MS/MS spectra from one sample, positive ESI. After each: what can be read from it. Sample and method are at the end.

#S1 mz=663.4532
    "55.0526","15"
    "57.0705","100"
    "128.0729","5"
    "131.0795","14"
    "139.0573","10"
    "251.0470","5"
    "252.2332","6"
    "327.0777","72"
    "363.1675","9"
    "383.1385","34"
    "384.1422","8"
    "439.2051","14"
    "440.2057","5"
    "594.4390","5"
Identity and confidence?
Likely formula C42H63O4P ([M+H]+, ion C42H64O4P+). Class: Organic phosphoric acids and derivatives. Confidence 0.93. Observed at 12.1 min.
Possible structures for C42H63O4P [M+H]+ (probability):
- Tris(2,4-di-tert-butylphenyl)phosphate, CC(C)(C)c1ccc(OP(=O)(Oc2ccc(C(C)(C)C)cc2C(C)(C)C)Oc2ccc(C(C)(C)C)cc2C(C)(C)C)c(C(C)(C)C)c1 (0.27)
- tris[2-(2,4,4-trimethylpentan-2-yl)phenyl] phosphate, CC(C)(C)CC(C)(C)c1ccccc1OP(=O)(Oc1ccccc1C(C)(C)CC(C)(C)C)Oc1ccccc1C(C)(C)CC(C)(C)C (0.05)
- tris[4-(2,4,4-trimethylpentan-2-yl)phenyl] phosphate, CC(C)(C)CC(C)(C)c1ccc(OP(=O)(Oc2ccc(C(C)(C)CC(C)(C)C)cc2)Oc2ccc(C(C)(C)CC(C)(C)C)cc2)cc1 (0.03)
- not listed (0.65)
Peaks:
- m/z 57.0705 C4H9+
- m/z 251.0470 C12H12O4P+
- m/z 327.0777 C18H16O4P+
- m/z 383.1385 C22H24O4P+
- m/z 439.2051 C26H32O4P+

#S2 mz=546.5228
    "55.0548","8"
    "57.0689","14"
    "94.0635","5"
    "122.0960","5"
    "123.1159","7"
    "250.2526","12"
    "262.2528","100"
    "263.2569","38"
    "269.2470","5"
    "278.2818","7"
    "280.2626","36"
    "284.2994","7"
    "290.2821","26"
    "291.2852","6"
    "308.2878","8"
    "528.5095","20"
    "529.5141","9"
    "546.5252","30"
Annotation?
The ion is C36H68NO2+. Class: Fatty Acyls. Confidence 0.96. Observed at 12.1 min.
Peaks:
- m/z 55.0548 C4H7+
- m/z 57.0689 C4H9+
- m/z 122.0960 C8H12N+
- m/z 123.1159 C9H15+
- m/z 250.2526 C17H32N+
- m/z 262.2528 C18H32N+
- m/z 269.2470 C17H33O2+
- m/z 280.2626 C18H34NO+
- m/z 546.5252 C36H68NO2+ precursor

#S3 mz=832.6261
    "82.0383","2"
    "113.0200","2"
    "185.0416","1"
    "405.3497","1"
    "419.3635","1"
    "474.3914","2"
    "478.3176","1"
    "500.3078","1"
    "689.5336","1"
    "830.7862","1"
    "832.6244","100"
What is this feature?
No confident match or formula. Observed at 12.4 min.

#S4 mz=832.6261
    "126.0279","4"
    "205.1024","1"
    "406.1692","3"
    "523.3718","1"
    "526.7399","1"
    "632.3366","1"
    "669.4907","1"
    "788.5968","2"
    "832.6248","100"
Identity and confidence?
Unassigned. Observed at 12.5 min.

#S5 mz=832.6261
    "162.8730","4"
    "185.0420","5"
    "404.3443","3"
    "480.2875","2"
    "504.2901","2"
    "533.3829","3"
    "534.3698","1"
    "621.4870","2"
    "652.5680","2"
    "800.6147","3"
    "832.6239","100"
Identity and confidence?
Unassigned. Observed at 12.5 min.

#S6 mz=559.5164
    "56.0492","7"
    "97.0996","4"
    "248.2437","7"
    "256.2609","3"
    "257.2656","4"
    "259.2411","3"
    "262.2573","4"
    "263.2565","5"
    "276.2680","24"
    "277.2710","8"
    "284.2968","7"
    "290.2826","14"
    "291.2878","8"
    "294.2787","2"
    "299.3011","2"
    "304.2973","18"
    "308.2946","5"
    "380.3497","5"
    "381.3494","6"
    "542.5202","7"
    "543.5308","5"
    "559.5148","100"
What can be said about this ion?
Likely formula C34H68N2O2 ([M+Na]+, ion C34H68N2NaO2+). Another ion of the same compound would help confirm this. Confidence 0.92. Observed at 12.6 min.
Peaks:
- m/z 56.0492 C3H6N+
- m/z 259.2411 C19H31+
- m/z 276.2680 C19H34N+
- m/z 294.2787 C19H36NO+
- m/z 304.2973 C19H39NNa+
- m/z 308.2946 C20H38NO+
- m/z 380.3497 C22H47NNaO2+
- m/z 381.3494 C23H45N2O2+
- m/z 559.5148 C34H68N2NaO2+ precursor

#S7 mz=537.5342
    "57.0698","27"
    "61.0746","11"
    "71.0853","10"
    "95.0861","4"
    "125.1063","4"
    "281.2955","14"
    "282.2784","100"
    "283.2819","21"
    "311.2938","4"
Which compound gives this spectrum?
Likely formula C34H68N2O2 ([M+H]+, ion C34H69N2O2+). Confidence 0.97. Observed at 12.8 min.
Possible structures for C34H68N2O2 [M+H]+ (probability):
- N-[2-(hexadecanoylamino)ethyl]hexadecanamide, CCCCCCCCCCCCCCCC(=O)NCCNC(=O)CCCCCCCCCCCCCCC (0.50)
- not listed (0.50)
Peaks:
- m/z 57.0698 C4H9+
- m/z 71.0853 C5H11+
- m/z 95.0861 C7H11+
- m/z 125.1063 C7H13N2+
- m/z 281.2955 C18H37N2+
- m/z 282.2784 C18H36NO+
- m/z 311.2938 C20H39O2+

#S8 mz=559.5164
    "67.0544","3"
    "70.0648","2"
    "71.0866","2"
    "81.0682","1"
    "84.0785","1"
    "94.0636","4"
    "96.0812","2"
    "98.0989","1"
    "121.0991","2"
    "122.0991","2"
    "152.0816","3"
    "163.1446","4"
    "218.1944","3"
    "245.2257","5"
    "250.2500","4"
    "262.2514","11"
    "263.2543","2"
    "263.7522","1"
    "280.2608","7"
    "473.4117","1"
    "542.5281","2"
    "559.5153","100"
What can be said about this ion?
The ion is C34H68N2NaO2+. Another ion of the same compound would help confirm this. Confidence 0.92. Observed at 12.9 min.
Peaks:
- m/z 67.0544 C5H7+
- m/z 70.0648 C4H8N+
- m/z 94.0636 C4H9NNa+
- m/z 96.0812 C6H10N+
- m/z 245.2257 C18H29+
- m/z 250.2500 C15H33NNa+
- m/z 280.2608 C16H35NNaO+
- m/z 559.5153 C34H68N2NaO2+ precursor

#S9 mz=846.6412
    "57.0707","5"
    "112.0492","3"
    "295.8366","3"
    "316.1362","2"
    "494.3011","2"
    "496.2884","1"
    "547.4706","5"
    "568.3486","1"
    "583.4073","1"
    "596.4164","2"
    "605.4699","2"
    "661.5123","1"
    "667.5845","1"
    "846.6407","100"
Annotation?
No confident match or formula. Observed at 12.9 min.

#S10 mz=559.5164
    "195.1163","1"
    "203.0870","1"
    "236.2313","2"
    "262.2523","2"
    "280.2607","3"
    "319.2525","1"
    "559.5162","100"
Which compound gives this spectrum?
The ion is C34H68N2NaO2+. Another ion of the same compound would help confirm this. Confidence 0.95. Observed at 13.0 min.
Peaks:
- m/z 262.2523 C18H32N+
- m/z 280.2607 C16H35NNaO+
- m/z 559.5162 C34H68N2NaO2+ precursor

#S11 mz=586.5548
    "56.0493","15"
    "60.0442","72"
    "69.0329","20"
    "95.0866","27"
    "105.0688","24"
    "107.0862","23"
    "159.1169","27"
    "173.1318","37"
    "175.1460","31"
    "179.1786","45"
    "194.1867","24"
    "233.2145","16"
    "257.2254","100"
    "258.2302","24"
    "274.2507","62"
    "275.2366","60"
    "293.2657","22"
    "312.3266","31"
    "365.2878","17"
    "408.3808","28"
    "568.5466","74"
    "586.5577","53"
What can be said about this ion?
Ion formula probably C39H72NO2+. Confidence 0.55. Observed at 13.2 min.
Peaks:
- m/z 56.0493 C3H6N+
- m/z 60.0442 C2H6NO+
- m/z 69.0329 C4H5O+
- m/z 107.0862 C8H11+
- m/z 159.1169 C12H15+
- m/z 173.1318 C13H17+
- m/z 179.1786 C13H23+
- m/z 233.2145 C16H27N+•
- m/z 257.2254 C19H29+
- m/z 275.2366 C19H31O+
- m/z 312.3266 C20H42NO+
- m/z 568.5466 C39H70NO+
- m/z 586.5577 C39H72NO2+ precursor

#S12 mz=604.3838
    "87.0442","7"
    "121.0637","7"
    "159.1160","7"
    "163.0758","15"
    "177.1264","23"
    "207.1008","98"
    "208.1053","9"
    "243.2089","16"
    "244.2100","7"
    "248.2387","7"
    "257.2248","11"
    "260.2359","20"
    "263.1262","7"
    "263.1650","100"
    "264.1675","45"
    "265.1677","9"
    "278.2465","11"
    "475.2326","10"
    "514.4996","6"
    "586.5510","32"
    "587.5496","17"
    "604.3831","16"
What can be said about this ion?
The ion is C34H54NO8+. Class: Benzene and substituted derivatives. Confidence 0.96. Observed at 13.4 min.
Peaks:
- m/z 87.0442 C4H7O2+
- m/z 159.1160 C12H15+
- m/z 163.0758 C10H11O2+
- m/z 177.1264 C12H17O+
- m/z 207.1008 C12H15O3+
- m/z 257.2248 C19H29+
- m/z 260.2359 C18H30N+
- m/z 263.1262 C15H19O4+
- m/z 263.1650 C16H23O3+
- m/z 278.2465 C18H32NO+
- m/z 475.2326 C26H35O8+
- m/z 604.3831 C34H54NO8+ precursor

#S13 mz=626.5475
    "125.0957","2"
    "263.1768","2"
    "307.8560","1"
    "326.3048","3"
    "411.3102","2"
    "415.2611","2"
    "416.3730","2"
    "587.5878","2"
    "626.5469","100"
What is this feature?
Unknown. Observed at 13.5 min.

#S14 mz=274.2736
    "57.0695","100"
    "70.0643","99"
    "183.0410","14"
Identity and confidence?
The ion is C16H36NO2+. Class: Fatty Acyls. Confidence 1.00. Observed at 13.7 min.
Peaks:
- m/z 57.0695 C4H9+

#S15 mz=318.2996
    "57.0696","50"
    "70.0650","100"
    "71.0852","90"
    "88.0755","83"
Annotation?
The ion is C18H40NO3+. Confidence 0.96. Observed at 13.7 min.
Peaks:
- m/z 57.0696 C4H9+
- m/z 70.0650 C4H8N+
- m/z 71.0852 C5H11+
- m/z 88.0755 C4H10NO+

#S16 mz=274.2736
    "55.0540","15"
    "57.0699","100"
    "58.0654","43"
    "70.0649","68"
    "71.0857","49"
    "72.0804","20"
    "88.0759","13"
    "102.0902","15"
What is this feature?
The ion is C16H36NO2+. Confidence 0.99. Observed at 13.9 min.
Possible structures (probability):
- Lauryldiethanolamine, CCCCCCCCCCCCN(CCO)CCO as [M+H]+ (0.16)
- 2-[2-ethyldecyl(2-hydroxyethyl)amino]ethanol, CCCCCCCCC(CC)CN(CCO)CCO as [M+H]+ (0.05)
- Palmitic acid, CCCCCCCCCCCCCCCC(=O)O as [M+NH4]+ (0.04)
- not listed (0.75)
Peaks:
- m/z 55.0540 C4H7+
- m/z 57.0699 C4H9+
- m/z 58.0654 C3H8N+
- m/z 70.0649 C4H8N+
- m/z 71.0857 C5H11+
- m/z 72.0804 C4H10N+
- m/z 88.0759 C4H10NO+

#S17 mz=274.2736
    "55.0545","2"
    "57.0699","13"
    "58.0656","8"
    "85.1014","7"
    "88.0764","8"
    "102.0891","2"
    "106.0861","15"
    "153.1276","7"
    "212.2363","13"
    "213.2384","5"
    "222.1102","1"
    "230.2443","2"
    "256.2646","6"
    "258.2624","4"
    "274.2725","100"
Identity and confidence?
Likely formula C16H35NO2 ([M+H]+, ion C16H36NO2+). Confidence 0.78. Observed at 13.9 min.
Possible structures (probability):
- Lauryldiethanolamine, CCCCCCCCCCCCN(CCO)CCO as [M+H]+ (0.10)
- Palmitic acid, CCCCCCCCCCCCCCCC(=O)O as [M+NH4]+ (0.08)
- not listed (0.82)
Peaks:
- m/z 55.0545 C4H7+
- m/z 57.0699 C4H9+
- m/z 58.0656 C3H8N+
- m/z 85.1014 C6H13+
- m/z 88.0764 C4H10NO+
- m/z 106.0861 C4H12NO2+
- m/z 212.2363 C14H30N+
- m/z 256.2646 C16H34NO+
- m/z 274.2725 C16H36NO2+ precursor

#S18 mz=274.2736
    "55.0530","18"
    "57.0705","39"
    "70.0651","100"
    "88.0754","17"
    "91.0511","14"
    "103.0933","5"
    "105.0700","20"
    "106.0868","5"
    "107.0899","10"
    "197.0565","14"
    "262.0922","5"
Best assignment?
The ion is C16H36NO2+. Confidence 0.99. Observed at 13.9 min.
Possible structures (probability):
- Lauryldiethanolamine, CCCCCCCCCCCCN(CCO)CCO as [M+H]+ (0.16)
- 2-[2-ethyldecyl(2-hydroxyethyl)amino]ethanol, CCCCCCCCC(CC)CN(CCO)CCO as [M+H]+ (0.05)
- Palmitic acid, CCCCCCCCCCCCCCCC(=O)O as [M+NH4]+ (0.04)
- not listed (0.75)
Peaks:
- m/z 57.0705 C4H9+
- m/z 70.0651 C4H8N+
- m/z 88.0754 C4H10NO+
- m/z 106.0868 C4H12NO2+

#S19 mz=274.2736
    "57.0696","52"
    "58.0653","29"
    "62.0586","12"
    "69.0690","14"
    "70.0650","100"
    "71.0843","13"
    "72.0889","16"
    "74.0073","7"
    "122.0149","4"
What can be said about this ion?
The ion is C16H36NO2+. Confidence 0.98. Observed at 14.0 min.
Peaks:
- m/z 57.0696 C4H9+
- m/z 69.0690 C5H9+

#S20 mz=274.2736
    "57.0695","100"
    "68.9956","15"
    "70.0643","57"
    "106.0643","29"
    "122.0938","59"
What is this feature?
The ion is C16H36NO2+. Class: Fatty Acyls. Confidence 0.93. Observed at 14.0 min.
Possible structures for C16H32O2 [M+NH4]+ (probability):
- Ethyl myristate, CCCCCCCCCCCCCC(=O)OCC (0.30)
- Octyl octanoate, CCCCCCCCOC(=O)CCCCCCC (0.15)
- Hexyl decanoate, CCCCCCCCCC(=O)OCCCCCC (0.09)
- 6-methylheptyl octanoate, CCCCCCCC(=O)OCCCCCC(C)C (0.04)
- not listed (0.42)
Peaks:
- m/z 57.0695 C4H9+
- m/z 70.0643 C4H8N+

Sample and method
Organism or sample type: Tunicata
Mass spectrometer: 6545 Q-TOF LC/MS
Preparation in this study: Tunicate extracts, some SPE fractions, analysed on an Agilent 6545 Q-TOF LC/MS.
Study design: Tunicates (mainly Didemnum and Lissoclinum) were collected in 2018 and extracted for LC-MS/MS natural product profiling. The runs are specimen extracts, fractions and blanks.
Material: tunicate
Method: Agilent 6545 Q-TOF LC/MS
Dataset: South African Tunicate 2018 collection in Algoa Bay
